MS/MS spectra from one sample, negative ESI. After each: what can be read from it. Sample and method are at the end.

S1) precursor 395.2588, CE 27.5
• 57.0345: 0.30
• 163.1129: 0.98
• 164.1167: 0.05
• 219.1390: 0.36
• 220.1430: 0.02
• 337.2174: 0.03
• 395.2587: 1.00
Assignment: C26H35O3-; most likely C26H36O3 as [M-H]-. No structure assigned.
Annotated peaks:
m/z 395.2587 C26H35O3- (precursor)
m/z 219.1390 C14H19O2-
m/z 163.1129 C11H15O-
m/z 57.0345 C3H5O-

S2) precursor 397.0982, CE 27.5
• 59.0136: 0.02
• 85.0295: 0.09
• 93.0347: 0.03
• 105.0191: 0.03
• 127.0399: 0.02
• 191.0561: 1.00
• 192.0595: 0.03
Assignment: Formula only (level 4): ion C14H21O13-; adduct uncertain.
Annotated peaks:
m/z 191.0561 C7H11O6-
m/z 85.0295 C4H5O2-

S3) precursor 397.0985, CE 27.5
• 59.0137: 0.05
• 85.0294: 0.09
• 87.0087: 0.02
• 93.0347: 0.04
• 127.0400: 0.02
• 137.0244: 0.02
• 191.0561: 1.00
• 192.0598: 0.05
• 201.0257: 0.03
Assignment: Formula only (level 4): ion C14H21O13-; adduct uncertain.
Annotated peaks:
m/z 191.0561 C7H11O6-
m/z 85.0294 C4H5O2-
m/z 59.0137 C2H3O2-

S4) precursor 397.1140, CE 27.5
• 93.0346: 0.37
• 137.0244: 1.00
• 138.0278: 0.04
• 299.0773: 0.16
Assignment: C18H21O10-; most likely C18H22O10 as [M-H]-. No structure assigned.
Annotated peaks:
m/z 299.0773 C13H15O8- (C5H6O2 lost)
m/z 137.0244 C7H5O3-
m/z 93.0346 C6H5O-

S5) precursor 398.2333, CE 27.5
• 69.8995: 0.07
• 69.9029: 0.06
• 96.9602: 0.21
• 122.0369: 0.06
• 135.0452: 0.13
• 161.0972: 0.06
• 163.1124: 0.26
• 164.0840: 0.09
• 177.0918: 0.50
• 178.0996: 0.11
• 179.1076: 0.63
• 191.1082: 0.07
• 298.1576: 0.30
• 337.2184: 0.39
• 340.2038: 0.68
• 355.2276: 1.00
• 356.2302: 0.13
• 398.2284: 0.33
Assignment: C24H32NO4-; most likely C24H33NO4 as [M-H]-. No structure assigned.
Annotated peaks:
m/z 355.2276 C23H31O3- (HNCO lost)
m/z 340.2038 C22H28O3-•
m/z 337.2184 C23H29O2- (CH3NO2 lost)
m/z 298.1576 C19H22O3-•
m/z 191.1082 C12H15O2-
m/z 179.1076 C11H15O2-
m/z 178.0996 C11H14O2-•
m/z 177.0918 C11H13O2-
m/z 163.1124 C11H15O-
m/z 161.0972 C11H13O-
m/z 135.0452 C8H7O2-

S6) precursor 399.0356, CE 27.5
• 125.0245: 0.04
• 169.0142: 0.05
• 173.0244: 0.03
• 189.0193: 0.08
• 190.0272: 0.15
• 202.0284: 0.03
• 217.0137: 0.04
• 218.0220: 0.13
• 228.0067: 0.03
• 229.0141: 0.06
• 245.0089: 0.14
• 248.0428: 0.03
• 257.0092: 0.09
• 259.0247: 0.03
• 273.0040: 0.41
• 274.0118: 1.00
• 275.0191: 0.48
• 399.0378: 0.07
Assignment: Ion C19H11O10-; neutral C19H12O10, RDBE 14; structure open.
Annotated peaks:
m/z 399.0378 C19H11O10- (precursor)
m/z 275.0191 C13H7O7-
m/z 218.0220 C11H6O5-•
m/z 190.0272 C10H6O4-•
m/z 169.0142 C7H5O5-

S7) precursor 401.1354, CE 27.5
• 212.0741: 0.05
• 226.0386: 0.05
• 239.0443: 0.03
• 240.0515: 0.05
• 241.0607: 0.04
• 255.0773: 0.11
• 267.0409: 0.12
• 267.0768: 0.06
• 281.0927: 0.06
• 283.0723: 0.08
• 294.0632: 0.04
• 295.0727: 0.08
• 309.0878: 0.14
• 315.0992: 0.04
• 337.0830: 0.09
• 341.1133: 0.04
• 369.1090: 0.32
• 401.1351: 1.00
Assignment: Composition C20H21N2O7-; not identified further.
Annotated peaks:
m/z 401.1351 C20H21N2O7- (precursor)
m/z 369.1090 C19H17N2O6- (CH4O lost)
m/z 341.1133 C18H17N2O5- (C2H4O2 lost)
m/z 337.0830 C18H13N2O5- (C2H8O2 lost)
m/z 315.0992 C16H15N2O5- (C4H6O2 lost)
m/z 309.0878 C17H13N2O4- (C3H8O3 lost)
m/z 295.0727 C16H11N2O4-
m/z 283.0723 C15H11N2O4-
m/z 281.0927 C16H13N2O3-
m/z 267.0768 C15H11N2O3-
m/z 255.0773 C14H11N2O3-
m/z 240.0515 C10H10NO6-
m/z 239.0443 C10H9NO6-•

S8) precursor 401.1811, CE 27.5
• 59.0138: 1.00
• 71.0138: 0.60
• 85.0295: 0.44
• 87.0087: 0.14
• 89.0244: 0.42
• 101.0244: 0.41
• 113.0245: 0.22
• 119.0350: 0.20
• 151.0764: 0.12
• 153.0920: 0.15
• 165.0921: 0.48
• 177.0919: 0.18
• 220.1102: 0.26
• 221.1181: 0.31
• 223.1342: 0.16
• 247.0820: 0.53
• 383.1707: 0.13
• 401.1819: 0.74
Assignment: C19H29O9-; most likely C19H30O9 as [M-H]-. No structure assigned.
Annotated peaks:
m/z 401.1819 C19H29O9- (precursor)
m/z 383.1707 C19H27O8- (H2O lost)
m/z 247.0820 C10H15O7-
m/z 223.1342 C13H19O3-
m/z 221.1181 C13H17O3-
m/z 220.1102 C13H16O3-•
m/z 177.0919 C11H13O2-
m/z 165.0921 C10H13O2-
m/z 153.0920 C9H13O2-
m/z 151.0764 C9H11O2-
m/z 119.0350 C4H7O4-
m/z 113.0245 C5H5O3-
m/z 101.0244 C4H5O3-
m/z 89.0244 C3H5O3-
m/z 87.0087 C3H3O3-
m/z 85.0295 C4H5O2-
m/z 71.0138 C3H3O2-
m/z 59.0138 C2H3O2-

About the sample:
Source given for the study: Bergenia purpurascens
Acquired on: Q Exactive
Study: Reference metabolome of Bergenia purpurascens, several tissues, redundant spectra removed
